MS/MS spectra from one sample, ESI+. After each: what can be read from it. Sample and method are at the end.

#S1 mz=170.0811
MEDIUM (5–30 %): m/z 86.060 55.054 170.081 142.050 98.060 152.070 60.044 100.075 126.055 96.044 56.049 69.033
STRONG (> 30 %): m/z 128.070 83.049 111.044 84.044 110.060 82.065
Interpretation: Composition C8H12NO3+; not identified further. (p = 1.00). Retention 45 s.
Peak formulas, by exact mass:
  m/z 170.081 precursor
  m/z 152.070 C8H10NO2+ (loss of H2O)
  m/z 142.050 C6H8NO3+ (loss of C2H4)
  m/z 128.070 C6H10NO2+ (loss of C2H2O)
  m/z 126.055 C6H8NO2+ (loss of C2H4O)
  m/z 111.044 C6H7O2+ (loss of C2H5NO)
  m/z 110.060 C6H8NO+ (loss of C2H4O2)
  m/z 100.075 C5H10NO+ (loss of C3H2O2)
  m/z 98.060 C5H8NO+ (loss of C3H4O2)
  m/z 96.044 C5H6NO+ (loss of C3H6O2)
  m/z 86.060 C4H8NO+ (loss of C4H4O2)
  m/z 84.044 C4H6NO+ (loss of C4H6O2)
  m/z 83.049 C5H7O+ (loss of C3H5NO2)
  m/z 82.065 C5H8N+ (loss of C3H4O3)
  m/z 69.033 C4H5O+
  m/z 60.044 C2H6NO+
  m/z 56.049 C3H6N+
  m/z 55.054 C4H7+

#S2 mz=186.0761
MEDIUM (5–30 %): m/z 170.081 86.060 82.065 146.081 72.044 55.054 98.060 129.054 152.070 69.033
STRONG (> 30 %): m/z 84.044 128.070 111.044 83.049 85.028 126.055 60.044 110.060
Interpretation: Composition C8H12NO4+; not identified further. Possibly formed in the source. (p = 1.00). Retention 46 s.
Peak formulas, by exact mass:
  m/z 129.054 C6H9O3+ (loss of C2H3NO)
  m/z 128.070 C6H10NO2+ (loss of C2H2O2)
  m/z 126.055 C6H8NO2+ (loss of C2H4O2)
  m/z 111.044 C6H7O2+ (loss of C2H5NO2)
  m/z 110.060 C6H8NO+ (loss of C2H4O3)
  m/z 98.060 C5H8NO+ (loss of C3H4O3)
  m/z 86.060 C4H8NO+
  m/z 85.028 C4H5O2+
  m/z 84.044 C4H6NO+
  m/z 83.049 C5H7O+
  m/z 82.065 C5H8N+
  m/z 72.044 C3H6NO+
  m/z 69.033 C4H5O+
  m/z 60.044 C2H6NO+
  m/z 55.054 C4H7+

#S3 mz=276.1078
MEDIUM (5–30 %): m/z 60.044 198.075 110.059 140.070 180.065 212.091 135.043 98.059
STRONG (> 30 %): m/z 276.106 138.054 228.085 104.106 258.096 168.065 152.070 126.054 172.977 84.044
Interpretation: Composition C11H18NO7+; not identified further. (p = 0.99). Retention 47 s.
Peak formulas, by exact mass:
  m/z 276.106 precursor
  m/z 258.096 C11H16NO6+ (loss of H2O)
  m/z 228.085 C10H14NO5+ (loss of CH4O2)
  m/z 212.091 C10H14NO4+ (loss of CH2O2 + H2O)
  m/z 198.075 C9H12NO4+ (loss of C2H6O3)
  m/z 180.065 C9H10NO3+ (loss of C2H8O4)
  m/z 168.065 C8H10NO3+
  m/z 152.070 C8H10NO2+
  m/z 140.070 C7H10NO2+
  m/z 138.054 C7H8NO2+
  m/z 135.043 C8H7O2+
  m/z 126.054 C6H8NO2+
  m/z 110.059 C6H8NO+
  m/z 104.106 C5H14NO+
  m/z 98.059 C5H8NO+
  m/z 84.044 C4H6NO+
  m/z 60.044 C2H6NO+

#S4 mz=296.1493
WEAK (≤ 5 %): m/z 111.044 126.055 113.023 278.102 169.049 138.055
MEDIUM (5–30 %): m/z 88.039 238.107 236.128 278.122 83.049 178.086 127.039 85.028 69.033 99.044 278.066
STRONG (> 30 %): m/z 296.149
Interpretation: Composition C15H22NO5+; not identified further. (p = 0.96). Retention 47 s.
Peak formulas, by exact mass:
  m/z 296.149 precursor
  m/z 238.107 C12H16NO4+ (loss of C3H6O)
  m/z 236.128 C13H18NO3+ (loss of C2H4O2)
  m/z 178.086 C10H12NO2+
  m/z 169.049 C8H9O4+
  m/z 138.055 C7H8NO2+
  m/z 127.039 C6H7O3+
  m/z 126.055 C6H8NO2+
  m/z 113.023 C5H5O3+
  m/z 111.044 C6H7O2+
  m/z 99.044 C5H7O2+
  m/z 88.039 C3H6NO2+
  m/z 85.028 C4H5O2+
  m/z 83.049 C5H7O+
  m/z 69.033 C4H5O+

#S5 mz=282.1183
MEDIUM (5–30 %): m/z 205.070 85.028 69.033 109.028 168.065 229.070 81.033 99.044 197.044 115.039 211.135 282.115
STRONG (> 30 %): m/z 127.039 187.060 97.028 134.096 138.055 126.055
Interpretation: Composition C10H20NO8+; not identified further. (p = 0.99). Retention 47 s.
Peak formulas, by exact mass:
  m/z 282.115 precursor
  m/z 229.070 C10H13O6+ (loss of 2 H2O + NH3)
  m/z 205.070 C8H13O6+ (loss of C2H7NO2)
  m/z 197.044 C9H9O5+ (loss of CH11NO3)
  m/z 187.060 C8H11O5+ (loss of C2H9NO3)
  m/z 168.065 C8H10NO3+
  m/z 127.039 C6H7O3+
  m/z 115.039 C5H7O3+
  m/z 109.028 C6H5O2+
  m/z 99.044 C5H7O2+
  m/z 97.028 C5H5O2+
  m/z 85.028 C4H5O2+
  m/z 81.033 C5H5O+
  m/z 69.033 C4H5O+

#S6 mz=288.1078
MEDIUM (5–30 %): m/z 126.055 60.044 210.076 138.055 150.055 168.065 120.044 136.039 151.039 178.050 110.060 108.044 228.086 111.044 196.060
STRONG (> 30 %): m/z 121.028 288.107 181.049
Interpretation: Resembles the [M+H-2H2O]+ spectrum of N-acetylneuraminate (CC(=O)NC1C(O)CC(O)(C(=O)O)OC1C(O)C(O)CO, m/z 274.0921); the precursor differs by +CH2. Ion formula C12H18NO7+. Likely change: one more CH2 (methylated form or homolog). Treat the relationship as a lead only. Retention 47 s.
Peak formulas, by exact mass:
  m/z 288.107 precursor
  m/z 228.086 C10H14NO5+ (loss of C2H4O2)
  m/z 210.076 C10H12NO4+ (loss of C2H6O3)
  m/z 196.060 C9H10NO4+ (loss of C3H8O3)
  m/z 181.049 C9H9O4+
  m/z 178.050 C9H8NO3+
  m/z 168.065 C8H10NO3+
  m/z 151.039 C8H7O3+
  m/z 150.055 C8H8NO2+
  m/z 138.055 C7H8NO2+
  m/z 136.039 C7H6NO2+
  m/z 126.055 C6H8NO2+
  m/z 121.028 C7H5O2+
  m/z 120.044 C7H6NO+
  m/z 111.044 C6H7O2+
  m/z 110.060 C6H8NO+
  m/z 108.044 C6H6NO+
  m/z 60.044 C2H6NO+

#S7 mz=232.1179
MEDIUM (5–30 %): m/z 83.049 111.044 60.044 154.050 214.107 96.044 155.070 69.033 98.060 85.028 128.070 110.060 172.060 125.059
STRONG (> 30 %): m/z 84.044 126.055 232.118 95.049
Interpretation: Composition C10H18NO5+; not identified further. (p = 1.00). Retention 48 s.
Peak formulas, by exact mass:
  m/z 232.118 precursor
  m/z 214.107 C10H16NO4+ (loss of H2O)
  m/z 172.060 C7H10NO4+ (loss of C3H8O)
  m/z 155.070 C8H11O3+ (loss of C2H7NO2)
  m/z 154.050 C7H8NO3+ (loss of C3H10O2)
  m/z 128.070 C6H10NO2+
  m/z 126.055 C6H8NO2+
  m/z 125.059 C7H9O2+
  m/z 111.044 C6H7O2+
  m/z 110.060 C6H8NO+
  m/z 98.060 C5H8NO+
  m/z 96.044 C5H6NO+
  m/z 95.049 C6H7O+
  m/z 85.028 C4H5O2+
  m/z 84.044 C4H6NO+
  m/z 83.049 C5H7O+
  m/z 69.033 C4H5O+
  m/z 60.044 C2H6NO+

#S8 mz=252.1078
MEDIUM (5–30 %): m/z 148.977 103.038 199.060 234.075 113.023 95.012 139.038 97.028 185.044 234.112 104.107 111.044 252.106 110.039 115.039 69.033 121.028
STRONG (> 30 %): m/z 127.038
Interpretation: Ion C9H18NO7+, likely [M+NH4]+ of C9H14O7; structure open. (p = 0.94). Retention 48 s.
Peak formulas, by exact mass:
  m/z 252.106 precursor
  m/z 199.060 C9H11O5+ (loss of 2 H2O + NH3)
  m/z 185.044 C8H9O5+ (loss of CH9NO2)
  m/z 139.038 C7H7O3+
  m/z 127.038 C6H7O3+
  m/z 121.028 C7H5O2+
  m/z 115.039 C5H7O3+
  m/z 113.023 C5H5O3+
  m/z 111.044 C6H7O2+
  m/z 103.038 C4H7O3+
  m/z 97.028 C5H5O2+
  m/z 95.012 C5H3O2+
  m/z 69.033 C4H5O+

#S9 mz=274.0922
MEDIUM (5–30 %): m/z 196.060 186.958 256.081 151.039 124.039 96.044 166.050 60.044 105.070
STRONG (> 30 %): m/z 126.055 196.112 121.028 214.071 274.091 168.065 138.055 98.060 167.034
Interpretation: Composition C11H16NO7+; not identified further. (p = 1.00). Retention 48 s.
Peak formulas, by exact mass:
  m/z 274.091 precursor
  m/z 256.081 C11H14NO6+ (loss of H2O)
  m/z 214.071 C9H12NO5+ (loss of C2H4O2)
  m/z 196.060 C9H10NO4+ (loss of C2H6O3)
  m/z 168.065 C8H10NO3+
  m/z 167.034 C8H7O4+
  m/z 166.050 C8H8NO3+
  m/z 151.039 C8H7O3+
  m/z 138.055 C7H8NO2+
  m/z 126.055 C6H8NO2+
  m/z 124.039 C6H6NO2+
  m/z 121.028 C7H5O2+
  m/z 105.070 C8H9+
  m/z 98.060 C5H8NO+
  m/z 96.044 C5H6NO+
  m/z 60.044 C2H6NO+

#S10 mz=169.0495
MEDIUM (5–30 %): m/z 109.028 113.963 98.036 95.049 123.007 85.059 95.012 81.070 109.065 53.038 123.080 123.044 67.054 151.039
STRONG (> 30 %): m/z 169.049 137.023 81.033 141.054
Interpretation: Composition C8H9O4+; not identified further. (p = 1.00). Retention 49 s.
Peak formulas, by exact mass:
  m/z 169.049 precursor
  m/z 151.039 C8H7O3+ (loss of H2O)
  m/z 141.054 C7H9O3+ (loss of CO)
  m/z 137.023 C7H5O3+ (loss of CH4O)
  m/z 123.044 C7H7O2+ (loss of CH2O2)
  m/z 109.028 C6H5O2+ (loss of C2H4O2)
  m/z 95.049 C6H7O+ (loss of C2H2O3)
  m/z 95.012 C5H3O2+ (loss of C3H6O2)
  m/z 81.070 C6H9+ (loss of C2O4)
  m/z 81.033 C5H5O+ (loss of C3H4O3)
  m/z 67.054 C5H7+
  m/z 53.038 C4H5+

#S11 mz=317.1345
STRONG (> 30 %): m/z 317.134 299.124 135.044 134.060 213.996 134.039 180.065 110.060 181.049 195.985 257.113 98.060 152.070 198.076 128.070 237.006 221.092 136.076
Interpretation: Composition C13H21N2O7+; not identified further. (p = 1.00). Retention 49 s.
Peak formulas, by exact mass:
  m/z 317.134 precursor
  m/z 299.124 C13H19N2O6+ (loss of H2O)
  m/z 257.113 C11H17N2O5+ (loss of C2H4O2)
  m/z 221.092 C11H13N2O3+ (loss of C2H8O4)
  m/z 198.076 C9H12NO4+
  m/z 181.049 C9H9O4+
  m/z 180.065 C9H10NO3+
  m/z 152.070 C8H10NO2+
  m/z 136.076 C8H10NO+
  m/z 135.044 C8H7O2+
  m/z 134.060 C8H8NO+
  m/z 128.070 C6H10NO2+
  m/z 110.060 C6H8NO+
  m/z 98.060 C5H8NO+

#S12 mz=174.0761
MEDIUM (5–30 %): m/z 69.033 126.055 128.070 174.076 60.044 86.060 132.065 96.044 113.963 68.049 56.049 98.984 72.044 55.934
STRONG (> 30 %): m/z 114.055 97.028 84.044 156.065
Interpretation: Composition C7H12NO4+; not identified further. (p = 1.00). Retention 49 s.
Peak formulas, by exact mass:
  m/z 174.076 precursor
  m/z 156.065 C7H10NO3+ (loss of H2O)
  m/z 132.065 C5H10NO3+ (loss of C2H2O)
  m/z 128.070 C6H10NO2+ (loss of CH2O2)
  m/z 126.055 C6H8NO2+ (loss of CH4O2)
  m/z 114.055 C5H8NO2+ (loss of C2H4O2)
  m/z 97.028 C5H5O2+ (loss of C2H7NO2)
  m/z 96.044 C5H6NO+ (loss of C2H6O3)
  m/z 86.060 C4H8NO+ (loss of C3H4O3)
  m/z 84.044 C4H6NO+ (loss of C3H6O3)
  m/z 72.044 C3H6NO+
  m/z 69.033 C4H5O+
  m/z 68.049 C4H6N+
  m/z 60.044 C2H6NO+
  m/z 56.049 C3H6N+

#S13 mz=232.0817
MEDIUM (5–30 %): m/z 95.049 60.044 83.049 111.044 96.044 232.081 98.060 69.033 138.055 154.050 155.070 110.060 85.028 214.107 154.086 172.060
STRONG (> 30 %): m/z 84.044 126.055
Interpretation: Composition C9H14NO6+; not identified further. (p = 1.00). Retention 50 s.
Peak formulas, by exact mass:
  m/z 232.081 precursor
  m/z 172.060 C7H10NO4+ (loss of C2H4O2)
  m/z 155.070 C8H11O3+ (loss of CH3NO3)
  m/z 154.086 C8H12NO2+ (loss of CH2O4)
  m/z 154.050 C7H8NO3+ (loss of C2H6O3)
  m/z 138.055 C7H8NO2+ (loss of C2H6O4)
  m/z 126.055 C6H8NO2+
  m/z 111.044 C6H7O2+
  m/z 110.060 C6H8NO+
  m/z 98.060 C5H8NO+
  m/z 96.044 C5H6NO+
  m/z 95.049 C6H7O+
  m/z 85.028 C4H5O2+
  m/z 84.044 C4H6NO+
  m/z 83.049 C5H7O+
  m/z 69.033 C4H5O+
  m/z 60.044 C2H6NO+

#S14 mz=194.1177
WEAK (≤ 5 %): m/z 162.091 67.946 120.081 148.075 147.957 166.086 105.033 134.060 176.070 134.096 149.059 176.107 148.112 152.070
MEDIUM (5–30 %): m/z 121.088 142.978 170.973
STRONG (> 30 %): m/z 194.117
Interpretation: Composition C11H16NO2+; not identified further. (p = 0.99). Retention 51 s.
Peak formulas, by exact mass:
  m/z 194.117 precursor
  m/z 176.107 C11H14NO+ (loss of H2O)
  m/z 166.086 C9H12NO2+ (loss of C2H4)
  m/z 162.091 C10H12NO+ (loss of CH4O)
  m/z 152.070 C8H10NO2+ (loss of C3H6)
  m/z 149.059 C9H9O2+ (loss of C2H7N)
  m/z 148.112 C10H14N+ (loss of CH2O2)
  m/z 148.075 C9H10NO+ (loss of C2H6O)
  m/z 134.096 C9H12N+ (loss of C2H4O2)
  m/z 134.060 C8H8NO+ (loss of C3H8O)
  m/z 121.088 C8H11N+•
  m/z 120.081 C8H10N+ (loss of C3H6O2)
  m/z 105.033 C7H5O+ (loss of C4H11NO)

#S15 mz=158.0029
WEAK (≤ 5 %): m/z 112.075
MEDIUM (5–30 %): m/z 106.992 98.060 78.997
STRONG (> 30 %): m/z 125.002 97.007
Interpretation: No annotation. Retention 54 s.

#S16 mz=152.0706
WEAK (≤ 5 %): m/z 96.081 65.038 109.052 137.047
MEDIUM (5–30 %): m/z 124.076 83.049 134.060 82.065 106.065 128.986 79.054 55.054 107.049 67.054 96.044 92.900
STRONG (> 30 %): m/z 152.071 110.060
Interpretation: Composition C8H10NO2+; not identified further. (p = 1.00). Retention 55 s.
Peak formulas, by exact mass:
  m/z 152.071 precursor
  m/z 134.060 C8H8NO+ (loss of H2O)
  m/z 124.076 C7H10NO+ (loss of CO)
  m/z 110.060 C6H8NO+ (loss of C2H2O)
  m/z 107.049 C7H7O+ (loss of CH3NO)
  m/z 106.065 C7H8N+ (loss of CH2O2)
  m/z 96.081 C6H10N+ (loss of C2O2)
  m/z 96.044 C5H6NO+ (loss of C3H4O)
  m/z 83.049 C5H7O+ (loss of C3H3NO)
  m/z 82.065 C5H8N+ (loss of C3H2O2)
  m/z 79.054 C6H7+ (loss of C2H3NO2)
  m/z 67.054 C5H7+ (loss of C3H3NO2)
  m/z 65.038 C5H5+ (loss of C3H5NO2)
  m/z 55.054 C4H7+ (loss of C4H3NO2)

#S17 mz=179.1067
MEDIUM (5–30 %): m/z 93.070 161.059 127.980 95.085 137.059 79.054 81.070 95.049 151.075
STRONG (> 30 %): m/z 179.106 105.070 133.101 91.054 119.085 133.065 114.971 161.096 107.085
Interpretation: Composition C11H15O2+; not identified further. (p = 1.00). Retention 58 s.
Peak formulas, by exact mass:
  m/z 179.106 precursor
  m/z 161.096 C11H13O+ (loss of H2O)
  m/z 151.075 C9H11O2+ (loss of C2H4)
  m/z 137.059 C8H9O2+ (loss of C3H6)
  m/z 133.101 C10H13+ (loss of CH2O2)
  m/z 133.065 C9H9O+ (loss of C2H6O)
  m/z 119.085 C9H11+ (loss of C2H4O2)
  m/z 107.085 C8H11+ (loss of C3H4O2)
  m/z 105.070 C8H9+ (loss of C3H6O2)
  m/z 95.085 C7H11+ (loss of C4H4O2)
  m/z 95.049 C6H7O+ (loss of C5H8O)
  m/z 93.070 C7H9+ (loss of C4H6O2)
  m/z 91.054 C7H7+ (loss of C4H8O2)
  m/z 81.070 C6H9+ (loss of C5H6O2)
  m/z 79.054 C6H7+

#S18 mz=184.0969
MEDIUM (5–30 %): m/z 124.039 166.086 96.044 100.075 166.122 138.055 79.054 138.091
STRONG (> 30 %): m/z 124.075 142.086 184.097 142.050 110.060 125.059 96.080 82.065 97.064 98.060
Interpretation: Composition C9H14NO3+; not identified further. (p = 0.99). Retention 58 s.
Peak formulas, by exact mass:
  m/z 184.097 precursor
  m/z 166.086 C9H12NO2+ (loss of H2O)
  m/z 142.086 C7H12NO2+ (loss of C2H2O)
  m/z 142.050 C6H8NO3+ (loss of C3H6)
  m/z 138.091 C8H12NO+ (loss of CH2O2)
  m/z 138.055 C7H8NO2+ (loss of C2H6O)
  m/z 125.059 C7H9O2+ (loss of C2H5NO)
  m/z 124.075 C7H10NO+ (loss of C2H4O2)
  m/z 124.039 C6H6NO2+ (loss of C3H8O)
  m/z 110.060 C6H8NO+ (loss of C3H6O2)
  m/z 100.075 C5H10NO+ (loss of C4H4O2)
  m/z 98.060 C5H8NO+ (loss of C4H6O2)
  m/z 97.064 C6H9O+ (loss of C3H5NO2)
  m/z 96.080 C6H10N+ (loss of C3H4O3)
  m/z 96.044 C5H6NO+ (loss of C4H8O2)
  m/z 82.065 C5H8N+
  m/z 79.054 C6H7+

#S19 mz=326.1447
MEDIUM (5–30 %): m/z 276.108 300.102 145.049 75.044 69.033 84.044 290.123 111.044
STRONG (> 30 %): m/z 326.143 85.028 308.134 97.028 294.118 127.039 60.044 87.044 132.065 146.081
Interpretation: Ion C12H24NO9+, likely [M+H]+ of C12H23NO9; structure open. (p = 0.96). Retention 59 s.
Peak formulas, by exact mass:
  m/z 326.143 precursor
  m/z 308.134 C12H22NO8+ (loss of H2O)
  m/z 294.118 C11H20NO8+ (loss of CH4O)
  m/z 290.123 C12H20NO7+ (loss of 2 H2O)
  m/z 276.108 C11H18NO7+ (loss of CH6O2)
  m/z 146.081 C6H12NO3+
  m/z 145.049 C6H9O4+
  m/z 132.065 C5H10NO3+
  m/z 127.039 C6H7O3+
  m/z 111.044 C6H7O2+
  m/z 97.028 C5H5O2+
  m/z 87.044 C4H7O2+
  m/z 85.028 C4H5O2+
  m/z 84.044 C4H6NO+
  m/z 75.044 C3H7O2+
  m/z 69.033 C4H5O+
  m/z 60.044 C2H6NO+

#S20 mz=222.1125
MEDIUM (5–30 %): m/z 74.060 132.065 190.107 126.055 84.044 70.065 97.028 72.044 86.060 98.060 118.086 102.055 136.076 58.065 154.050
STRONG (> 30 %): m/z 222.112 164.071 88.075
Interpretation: Composition C12H16NO3+; not identified further. (p = 0.94). Retention 59 s.
Candidates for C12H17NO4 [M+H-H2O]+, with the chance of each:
  CC(CO)NC(Cc1ccc(O)cc1)C(=O)O 29%
  none of these 71%
Peak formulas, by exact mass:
  m/z 222.112 precursor
  m/z 164.071 C9H10NO2+ (loss of C3H6O)
  m/z 154.050 C7H8NO3+ (loss of C5H8)
  m/z 136.076 C8H10NO+ (loss of C4H6O2)
  m/z 132.065 C5H10NO3+ (loss of C7H6)
  m/z 126.055 C6H8NO2+ (loss of C6H8O)
  m/z 118.086 C5H12NO2+
  m/z 102.055 C4H8NO2+
  m/z 98.060 C5H8NO+
  m/z 97.028 C5H5O2+
  m/z 88.075 C4H10NO+
  m/z 86.060 C4H8NO+
  m/z 84.044 C4H6NO+
  m/z 74.060 C3H8NO+
  m/z 72.044 C3H6NO+
  m/z 70.065 C4H8N+
  m/z 58.065 C3H8N+

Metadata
Instrument: Orbitrap Fusion Lumos
Run details: material: marine dissolved organic matter; method: positive mode, MS2, Orbitrap Fusion Lumos
Project: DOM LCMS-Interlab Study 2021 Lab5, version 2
